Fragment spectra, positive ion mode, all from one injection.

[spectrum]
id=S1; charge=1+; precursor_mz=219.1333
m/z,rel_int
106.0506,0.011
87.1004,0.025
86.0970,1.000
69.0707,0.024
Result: Likely formula C9H18N2O4 ([M+H]+, ion C9H19N2O4+). Elutes at 2.1 min. Collision energy 30.
Chance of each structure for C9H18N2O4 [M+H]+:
- 17% isoleucylserine, CCC(C)C(N)C(=O)NC(CO)C(=O)O
- 83% none of these
Peak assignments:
- 86.0970 = C5H12N+

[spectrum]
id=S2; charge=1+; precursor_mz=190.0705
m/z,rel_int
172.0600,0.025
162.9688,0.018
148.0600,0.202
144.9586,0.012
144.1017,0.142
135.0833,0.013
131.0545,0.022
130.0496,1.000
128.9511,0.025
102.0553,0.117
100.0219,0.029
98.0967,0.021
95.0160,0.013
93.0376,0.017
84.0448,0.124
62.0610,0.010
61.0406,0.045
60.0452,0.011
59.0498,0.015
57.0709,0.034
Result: The ion is C7H12NO5+. Another ion of the same compound would help confirm this. Elutes at 2.0 min. Collision energy 30.
Peak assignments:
- 148.0600 = C5H10NO4+
- 130.0496 = C5H8NO3+
- 102.0553 = C4H8NO2+
- 84.0448 = C4H6NO+

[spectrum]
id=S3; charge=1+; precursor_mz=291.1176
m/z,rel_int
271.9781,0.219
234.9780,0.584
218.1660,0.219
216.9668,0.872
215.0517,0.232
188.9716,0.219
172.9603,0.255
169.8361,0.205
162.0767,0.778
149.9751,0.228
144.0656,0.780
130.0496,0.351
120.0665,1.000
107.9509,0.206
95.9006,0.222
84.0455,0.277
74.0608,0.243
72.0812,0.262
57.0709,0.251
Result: The ion is C11H19N2O7+. Another ion of the same compound would help confirm this. Elutes at 2.0 min. Collision energy 30.
Peak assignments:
- 162.0767 = C6H12NO4+
- 144.0656 = C6H10NO3+
- 130.0496 = C5H8NO3+
- 120.0665 = C4H10NO3+
- 84.0455 = C4H6NO+
- 74.0608 = C3H8NO+
- 72.0812 = C4H10N+
- 57.0709 = C4H9+

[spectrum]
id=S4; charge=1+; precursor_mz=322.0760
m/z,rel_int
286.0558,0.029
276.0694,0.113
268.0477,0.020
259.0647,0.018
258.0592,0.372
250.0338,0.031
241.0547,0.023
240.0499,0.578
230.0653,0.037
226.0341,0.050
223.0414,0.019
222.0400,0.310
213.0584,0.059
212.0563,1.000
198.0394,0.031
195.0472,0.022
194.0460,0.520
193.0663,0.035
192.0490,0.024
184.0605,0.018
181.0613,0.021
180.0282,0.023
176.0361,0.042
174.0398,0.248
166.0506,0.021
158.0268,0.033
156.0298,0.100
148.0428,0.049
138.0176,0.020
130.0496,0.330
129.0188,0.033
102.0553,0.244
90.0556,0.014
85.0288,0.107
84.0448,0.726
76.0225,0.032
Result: Likely formula C11H15NO10 ([M+H]+, ion C11H16NO10+). Likely class: Carboxylic acids and derivatives. Elutes at 2.1 min. Collision energy 30.
Chance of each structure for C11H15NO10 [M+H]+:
- 30% O=C(O)CCC(NC(=O)CC(O)(CC(=O)O)C(=O)O)C(=O)O
- 23% O=C(O)CCC(NC(=O)C(O)(CC(=O)O)CC(=O)O)C(=O)O
- 5% NC(CCC(=O)O)C(=O)OC(CC(=O)O)(CC(=O)O)C(=O)O
- 42% none of these
Peak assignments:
- 222.0400 = C10H8NO5+
- 212.0563 = C9H10NO5+
- 194.0460 = C9H8NO4+
- 174.0398 = C6H8NO5+
- 156.0298 = C6H6NO4+
- 130.0496 = C5H8NO3+
- 102.0553 = C4H8NO2+
- 85.0288 = C4H5O2+
- 84.0448 = C4H6NO+

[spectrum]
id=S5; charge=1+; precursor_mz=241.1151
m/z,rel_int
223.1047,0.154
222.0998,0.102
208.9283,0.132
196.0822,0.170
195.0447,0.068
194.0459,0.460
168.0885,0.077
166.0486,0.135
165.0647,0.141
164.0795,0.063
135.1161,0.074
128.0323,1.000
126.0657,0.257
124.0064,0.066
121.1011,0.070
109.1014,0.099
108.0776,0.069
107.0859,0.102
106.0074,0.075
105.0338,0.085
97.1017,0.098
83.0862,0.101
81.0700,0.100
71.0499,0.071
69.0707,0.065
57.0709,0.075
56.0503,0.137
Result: Likely formula C9H18N2O4 ([M+Na]+, ion C9H18N2NaO4+). Likely class: Carboxylic acids and derivatives. Another ion of the same compound would help confirm this. Elutes at 2.1 min. Collision energy 30.
Peak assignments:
- 166.0486 = C6H9NNaO3+
- 165.0647 = C6H10N2NaO2+
- 128.0323 = C3H7NNaO3+
- 121.1011 = C9H13+
- 109.1014 = C8H13+
- 107.0859 = C8H11+
- 105.0338 = C7H5O+
- 97.1017 = C7H13+
- 83.0862 = C6H11+
- 81.0700 = C6H9+
- 71.0499 = C4H7O+
- 69.0707 = C5H9+
- 57.0709 = C4H9+
- 56.0503 = C3H6N+

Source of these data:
Organism: Homo sapiens
Mass spectrometer: Agilent 6545 QTOF
Strain: MDA-MB-231
Extract: 80% methanol
Genotype: KDM2B knockdown (shKDM2B)
Material: breast cancer cells
Sample: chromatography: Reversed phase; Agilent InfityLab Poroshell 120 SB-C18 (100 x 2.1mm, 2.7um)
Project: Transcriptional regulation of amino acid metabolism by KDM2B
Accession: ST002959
